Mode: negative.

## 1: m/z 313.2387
- INTENSE (40-100%): 313.239 [C18H33O4- (precursor)]; 183.139 [C11H19O2- loss of C7H14O2]
- MODERATE (10-40%): 129.092 [C7H13O2- loss of C11H20O2]; 99.082 [C6H11O-]
- FAINT (0-10%): 295.228 [C18H31O3- loss of H2O]; 69.015; 127.077 [C7H11O2- loss of C11H22O2]; 195.139 [C12H19O2- loss of C6H14O2]; 58.006; 277.217 [C18H29O2- loss of 2 H2O]; 184.143
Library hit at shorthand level: FA 18:1;O2 | C18H34O4 | [M-H]-. Only the carbons, unsaturation and extra oxygens of the chain are known. Compound class: fatty acid. CE 27.5.

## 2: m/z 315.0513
- INTENSE (40-100%): 315.051 [C16H11O7- (precursor)]; 300.028 [C15H8O7-•]
- MODERATE (10-40%): 151.004; 107.014
- FAINT (0-10%): 63.025 [C5H3-]; 164.012; 271.025; 83.014 [C4H3O2-]; 301.031; 148.017; 65.004 [C4HO-]; 163.004; 283.025; 255.030; 227.035 [C13H7O4- loss of C3H4O3]; 108.022; 243.030 [C13H7O5- loss of C3H4O2]; 124.017; 272.032; 149.997; 169.015 [C7H5O5- loss of C9H6O2]; 216.043
Isorhamnetin, C16H12O7, [M-H]-, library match (level 2). SMILES COc1cc(-c2oc3cc(O)cc(O)c3c(=O)c2O)ccc1O Alternative with the same formula: Tamarixetin (COc1ccc(-c2oc3cc(O)cc(O)c3c(=O)c2O)cc1O). Compound class: Phenylpropanoids and polyketides > Flavonoids. CE 27.5.

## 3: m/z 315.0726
- INTENSE (40-100%): 108.022 [C6H4O2-•]; 315.072 [C13H15O9- (precursor)]; 152.012 [C7H4O4-•]
- MODERATE (10-40%): 109.030 [C6H5O2-]; 153.020 [C7H5O4- loss of C6H10O5]
- FAINT (0-10%): 117.056 [C5H9O3- loss of C8H6O6]; 85.030
Likely formula C13H16O9 ([M-H]-, ion C13H15O9-). Class: Organooxygen compounds. Estimated probability 1.00. CE 27.5.
Chance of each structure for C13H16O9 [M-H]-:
gentisic acid 5-O-beta-glucoside, O=C(O)c1cc(OC2OC(CO)C(O)C(O)C2O)ccc1O: 15%
Protocatechuic acid 4-O-beta-glucoside, O=C(O)c1ccc(OC2OC(CO)C(O)C(O)C2O)c(O)c1: 4%
2,3-dihydroxybenzoic acid 3-O-glucoside, O=C(O)c1cccc(OC2OC(CO)C(O)C(O)C2O)c1O: 3%
2,5-dihydroxybenzoic acid 2-O-glucoside, O=C(O)c1cc(O)ccc1OC1OC(CO)C(O)C(O)C1O: 3%
something else: 75%

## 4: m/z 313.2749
- INTENSE (40-100%): 313.275 [C19H37O3- (precursor)]; 267.270 [C18H35O- loss of CH2O2]
- MODERATE (10-40%): 57.035 [C3H5O-]
- FAINT (0-10%): 268.273; 127.878; 69.035; 303.121; 125.083
Ion formula C19H37O3-; adduct and structure open. Estimated probability 1.00. CE 27.5.

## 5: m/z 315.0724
- INTENSE (40-100%): 108.022 [C6H4O2-•]; 315.072 [C13H15O9- (precursor)]; 152.012 [C7H4O4-•]; 109.030 [C6H5O2-]
- MODERATE (10-40%): 153.019 [C7H5O4- loss of C6H10O5]
- FAINT (0-10%): 75.009 [C2H3O3-]; 85.030; 71.014
Likely formula C13H16O9 ([M-H]-, ion C13H15O9-). Class: Organooxygen compounds. Estimated probability 1.00. CE 27.5.
Chance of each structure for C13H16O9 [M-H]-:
gentisic acid 5-O-beta-glucoside, O=C(O)c1cc(OC2OC(CO)C(O)C(O)C2O)ccc1O: 15%
Protocatechuic acid 4-O-beta-glucoside, O=C(O)c1ccc(OC2OC(CO)C(O)C(O)C2O)c(O)c1: 4%
2,3-dihydroxybenzoic acid 3-O-glucoside, O=C(O)c1cccc(OC2OC(CO)C(O)C(O)C2O)c1O: 3%
2,5-dihydroxybenzoic acid 2-O-glucoside, O=C(O)c1cc(O)ccc1OC1OC(CO)C(O)C(O)C1O: 3%
something else: 75%

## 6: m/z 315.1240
- INTENSE (40-100%): 315.124 [C18H19O5- (precursor)]; 300.100 [C17H16O5-•]
- MODERATE (10-40%): 255.066 [C15H11O4- loss of C3H8O]; 269.082 [C16H13O4- loss of C2H6O]; 121.030 [C7H5O2- loss of C11H14O3]
- FAINT (0-10%): 299.093 [C17H15O5- loss of CH4]; 227.072 [C14H11O3- loss of C4H8O2]; 240.043; 283.098 [C17H15O4- loss of CH4O]; 301.104; 237.056 [C15H9O3- loss of C3H10O2]; 209.061 [C14H9O2- loss of C4H10O3]; 69.001; 179.071; 212.048; 147.045; 256.072; 270.088; 241.050; 199.076; 238.063; 135.046
Likely formula C18H20O5 ([M-H]-, ion C18H19O5-). Estimated probability 0.97. CE 27.5.

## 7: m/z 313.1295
- INTENSE (40-100%): 75.009 [C2H3O3-]; 313.130 [C15H21O7- (precursor)]
- MODERATE (10-40%): 72.993 [C2HO3-]
- FAINT (0-10%): 59.014 [C2H3O2-]; 89.024 [C3H5O3-]; 207.103 [C12H15O3- loss of C3H6O4]; 179.072; 71.014; 137.061
Likely formula C15H22O7 ([M-H]-, ion C15H21O7-). Estimated probability 0.73. CE 27.5.

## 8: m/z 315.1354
- INTENSE (40-100%): 152.072 [C8H10NO2- loss of C9H9NO2]; 315.135 [C17H19N2O4- (precursor)]; 150.056 [C8H8NO2- loss of C9H11NO2]; 122.061 [C7H8NO- loss of C10H11NO3]; 132.046 [C8H6NO- loss of C9H13NO3]
- FAINT (0-10%): 107.038; 134.061; 153.076; 151.060; 80.051; 94.066; 104.051
Best ion formula, uncertain: C17H19N2O4-. Estimated probability 0.73. CE 27.5.

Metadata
Species named by the depositors: Schisandra chinensis
MS platform: Q Exactive
Data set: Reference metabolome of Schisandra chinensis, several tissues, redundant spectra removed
